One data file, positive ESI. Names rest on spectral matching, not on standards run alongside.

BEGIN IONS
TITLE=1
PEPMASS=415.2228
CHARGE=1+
70.0654 285 C4H8N+
72.0810 942 C4H10N+
86.0963 395 C5H12N+
107.0492 240 C7H7O+
137.0601 396 C8H9O2+
179.0704 191 C10H11O3+
220.1334 999 C13H18NO2+
237.1595 641 C13H21N2O2+
250.1440 732 C14H20NO3+
267.1705 547 C14H23N2O3+
END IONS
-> Likely formula C23H30N2O5 ([M+H]+, ion C23H31N2O5+). Likely class: Phenols. Eluted at 3.2 min.
Possible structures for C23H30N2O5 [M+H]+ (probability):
COc1cc(CCC(=O)NCCCCNC(=O)CCc2ccc(O)cc2)ccc1O (in silico), p=0.21
none of these, p=0.79

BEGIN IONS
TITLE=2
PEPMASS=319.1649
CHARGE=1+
124.0758 65 C7H10NO+
148.0757 917 C9H10NO+
149.0792 28
166.0863 999 C9H12NO2+
167.0899 26
194.0810 556 C10H12NO3+
231.1496 33
273.1600 230 C16H21N2O2+ (loss of CH2O2)
291.1695 27
301.1538 83 C17H21N2O3+ (loss of H2O)
END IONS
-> Likely formula C17H22N2O4 ([M+H]+, ion C17H23N2O4+). Eluted at 3.4 min.

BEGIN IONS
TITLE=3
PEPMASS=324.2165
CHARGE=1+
86.0966 999 C5H12N+
91.0543 170 C7H7+
105.0700 202 C8H9+
131.0856 152 C10H11+
132.1019 522 C6H14NO2+
133.1011 526 C10H13+
147.1170 296 C11H15+
151.1120 392 C10H15O+
175.1120 163 C12H15O+
278.2120 187 C17H28NO2+ (loss of CH2O2)
END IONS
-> [M+H]+, C18H29NO4, CCC=CCC1C(=O)CCC1CC(=O)NC(C(=O)O)C(C)CC, JA-L-Ile [level 2] No standard was run, so an isomer is possible. Class: Organic acids and derivatives / Carboxylic acids and derivatives. Eluted at 3.3 min.

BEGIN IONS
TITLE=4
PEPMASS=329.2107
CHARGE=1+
145.1012 156 C11H13+
147.1168 331 C11H15+
159.1168 260 C12H15+
233.1173 136 C14H17O3+ (loss of C7H12)
239.1801 115 C18H23+ (loss of C3H6O3)
253.1950 690 C19H25+ (loss of C2H4O3)
254.2027 999 C19H26+•
255.2079 192
311.1994 141 C21H27O2+ (loss of H2O)
329.2111 845 C21H29O3+ precursor
END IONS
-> Composition C21H29O3+; not identified further. Likely class: Steroids and steroid derivatives. Eluted at 3.5 min.

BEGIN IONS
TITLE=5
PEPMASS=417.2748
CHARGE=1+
70.0654 100 C4H8N+
72.0811 152 C4H10N+
86.0965 166 C5H12N+
110.0711 28
120.0805 29 C8H10N+
127.0867 90 C6H11N2O+
159.0918 40 C10H11N2+
187.0866 26 C11H11N2O+
399.2634 34 C24H35N2O3+ (loss of H2O)
417.2747 999 C24H37N2O4+ precursor
END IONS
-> Ion C24H37N2O4+; neutral C24H36N2O4, RDBE 8; structure open. Eluted at 3.3 min.

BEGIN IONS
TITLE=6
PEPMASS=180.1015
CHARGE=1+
91.0539 17 C7H7+ (loss of C3H7NO2)
110.0964 23 C7H12N+ (loss of C3H2O2)
120.0807 155 C8H10N+ (loss of C2H4O2)
121.0886 82 C8H11N+•
134.0963 24 C9H12N+ (loss of CH2O2)
136.1124 25 C9H14N+ (loss of CO2)
138.0913 131 C8H12NO+ (loss of C2H2O)
152.1068 16 C9H14NO+ (loss of CO)
162.0912 24 C10H12NO+ (loss of H2O)
180.1019 999 C10H14NO2+ precursor
END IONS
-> Composition C10H14NO2+; not identified further. Eluted at 3.7 min.

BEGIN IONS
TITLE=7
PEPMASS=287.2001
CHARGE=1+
81.0699 55 C6H9+
95.0857 192 C7H11+
109.1014 94 C8H13+
146.0811 60
147.1171 98 C11H15+
199.1487 54 C15H19+ (loss of C4H8O2)
215.1243 71
241.1952 95 C18H25+ (loss of CH2O2)
269.1905 303 C19H25O+ (loss of H2O)
287.2002 999 C19H27O2+ precursor
END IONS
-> Level 4: C19H27O2+. Eluted at 3.2 min.

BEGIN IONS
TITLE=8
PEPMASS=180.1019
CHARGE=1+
110.0965 32 C7H12N+ (loss of C3H2O2)
120.0808 133 C8H10N+ (loss of C2H4O2)
121.0886 109 C8H11N+•
134.0962 10 C9H12N+ (loss of CH2O2)
135.0809 7 C9H11O+ (loss of CH3NO)
136.1121 44 C9H14N+ (loss of CO2)
138.0914 175 C8H12NO+ (loss of C2H2O)
162.0913 58 C10H12NO+ (loss of H2O)
174.9842 9
180.1019 999 C10H14NO2+ precursor
END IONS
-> Composition C10H14NO2+; not identified further. Eluted at 3.2 min.

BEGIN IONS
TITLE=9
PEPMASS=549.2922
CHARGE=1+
70.0655 225 C4H8N+
72.0810 152 C4H10N+
86.0965 436 C5H12N+
100.0756 278 C5H10NO+
116.0707 521 C5H10NO2+
120.0808 487 C8H10N+
146.0812 999 C6H12NO3+
259.1658 444 C12H23N2O4+
263.1390 371 C14H19N2O3+
287.1600 263 C13H23N2O5+
END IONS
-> Composition C27H41N4O8+; not identified further. Likely class: Carboxylic acids and derivatives. Eluted at 3.1 min.

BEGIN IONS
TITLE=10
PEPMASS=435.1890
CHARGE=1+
70.0656 24 C4H8N+
72.0812 36 C4H10N+
84.0810 26 C5H10N+
86.0965 116 C5H12N+
88.0395 20 C3H6NO2+
91.9264 24
120.0810 32 C8H10N+
410.4983 20
429.3507 19
435.1917 999 C23H28N2NaO5+ precursor
END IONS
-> Likely formula C23H28N2O5 ([M+Na]+, ion C23H28N2NaO5+). Likely class: Cinnamic acids and derivatives. This ion alone may not settle the call. Eluted at 3.4 min.

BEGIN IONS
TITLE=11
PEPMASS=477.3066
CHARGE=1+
72.0811 538 C4H10N+
86.0965 497 C5H12N+
116.0704 360 C5H10NO2+
120.0808 999 C8H10N+
130.0501 313 C5H8NO3+
171.1489 120 C9H19N2O+
187.1441 523 C9H19N2O2+
215.1393 225 C10H19N2O3+
263.1393 296 C14H19N2O3+
279.1705 118 C15H23N2O3+
END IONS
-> Likely formula C25H40N4O5 ([M+H]+, ion C25H41N4O5+). Likely class: Polypeptides. Eluted at 3.4 min.

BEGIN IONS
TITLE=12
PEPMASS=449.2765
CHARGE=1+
70.0655 94 C4H8N+
72.0810 369 C4H10N+
86.0965 999 C5H12N+
110.0303 62
110.0713 103 C5H8N3+
120.0811 560 C8H10N+
199.1802 257 C11H23N2O+
223.1077 139 C11H15N2O3+
388.4577 68
END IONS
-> Likely formula C23H36N4O5 ([M+H]+, ion C23H37N4O5+). Likely class: Polypeptides. Eluted at 3.3 min.

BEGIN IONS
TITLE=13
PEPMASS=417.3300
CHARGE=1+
72.0811 617 C4H10N+
81.0701 154 C6H9+
95.0855 118 C7H11+
195.0992 163
301.2133 130 C15H29N2O4+
319.2245 368
381.3109 71 C22H41N2O3+ (loss of 2 H2O)
399.3224 170 C22H43N2O4+ (loss of H2O)
400.3072 65 C22H42NO5+ (loss of NH3)
417.3310 999 C22H45N2O5+ precursor
END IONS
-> Composition C22H45N2O5+; not identified further. Eluted at 3.8 min.

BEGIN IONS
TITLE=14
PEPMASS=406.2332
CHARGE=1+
70.0655 80 C4H8N+
84.0810 80 C5H10N+
86.0965 423 C5H12N+
100.0758 128 C5H10NO+
112.1122 282 C7H14N+
126.1275 75 C8H16N+
169.1337 384 C9H17N2O+
197.1282 92 C10H17N2O2+
213.1599 999 C11H21N2O2+
241.1553 118 C12H21N2O3+
END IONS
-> Likely formula C21H31N3O5 ([M+H]+, ion C21H32N3O5+). Eluted at 3.5 min.

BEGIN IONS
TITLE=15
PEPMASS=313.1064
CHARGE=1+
211.0754 54 C14H11O2+
221.0962 115 C16H13O+ (loss of C2H4O4)
225.0912 265 C15H13O2+ (loss of C3H4O3)
249.0909 221 C17H13O2+ (loss of CH2O2 + H2O)
253.0859 482 C16H13O3+ (loss of C2H4O2)
267.1016 509 C17H15O3+ (loss of CH2O2)
277.0851 110 C18H13O3+ (loss of 2 H2O)
295.0961 999 C18H15O4+ (loss of H2O)
296.0995 58
313.1068 446 C18H17O5+ precursor
END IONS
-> Likely formula C18H16O5 ([M+H]+, ion C18H17O5+). Eluted at 3.3 min.

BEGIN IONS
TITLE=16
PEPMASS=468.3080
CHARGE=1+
70.0654 45 C4H8N+
72.0810 51 C4H10N+
86.0962 203 C5H12N+
110.0712 793 C5H8N3+
120.0810 53 C8H10N+
156.0769 999 C6H10N3O2+
165.0327 31
187.1443 112 C9H19N2O2+
354.8056 28
468.3079 103 C24H42N3O6+ precursor
END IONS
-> Composition C24H42N3O6+; not identified further. Likely class: Carboxylic acids and derivatives. Eluted at 3.4 min.

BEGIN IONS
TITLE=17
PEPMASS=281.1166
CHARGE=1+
70.0654 24
107.0492 810 C7H7O+
133.0648 282 C9H9O+
145.0647 183 C10H9O+
161.0596 178 C10H9O2+
187.0753 295 C12H11O2+ (loss of C6H6O)
235.1112 27
239.1064 87 C16H15O2+ (loss of C2H2O)
263.1065 358 C18H15O2+ (loss of H2O)
281.1170 999 C18H17O3+ precursor
END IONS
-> Composition C18H17O3+; not identified further. Eluted at 3.2 min.

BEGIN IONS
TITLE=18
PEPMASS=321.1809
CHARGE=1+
83.0858 98 C6H11+
108.0810 576 C7H10N+
126.0917 449 C7H12NO+
136.0759 85 C8H10NO+
150.0914 770 C9H12NO+
168.1020 999 C9H14NO2+
178.0863 462 C10H12NO2+
196.0969 249 C10H14NO3+
275.1754 358 C16H23N2O2+ (loss of CH2O2)
303.1693 188 C17H23N2O3+ (loss of H2O)
END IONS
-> Likely formula C17H24N2O4 ([M+H]+, ion C17H25N2O4+). Eluted at 3.6 min.

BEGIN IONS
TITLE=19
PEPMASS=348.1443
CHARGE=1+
72.0812 29
86.0966 23
221.0961 81 C16H13O+
225.0915 71 C15H13O2+
249.0909 153 C17H13O2+ (loss of CH9NO4)
267.1015 433 C17H15O3+ (loss of CH7NO3)
277.0872 32
295.0962 999 C18H15O4+ (loss of 2 H2O + NH3)
296.1001 68
313.1067 75 C18H17O5+ (loss of H2O + NH3)
END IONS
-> Composition C18H22NO6+; not identified further. Eluted at 3.3 min.

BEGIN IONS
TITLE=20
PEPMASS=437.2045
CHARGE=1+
70.0655 88 C4H8N+
72.0812 41 C4H10N+
84.0808 115 C5H10N+
86.0965 135 C5H12N+
120.0812 30 C8H10N+
129.1023 37 C6H13N2O+
147.0439 27 C9H7O2+
204.1023 44 C12H14NO2+
308.2200 39
437.2061 999 C23H30N2NaO5+ precursor
END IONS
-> Likely formula C23H30N2O5 ([M+Na]+, ion C23H30N2NaO5+). Likely class: Phenols. This ion alone may not settle the call. Eluted at 3.2 min.

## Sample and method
Organism or sample type: Mus musculus
MS platform: Q Exactive
Method: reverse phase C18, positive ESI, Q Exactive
Extract: methanol-water (1:1)
Material: esophagus
Dataset: ABX 3D Mouse Plates 1-16
Tags: 3DMouse
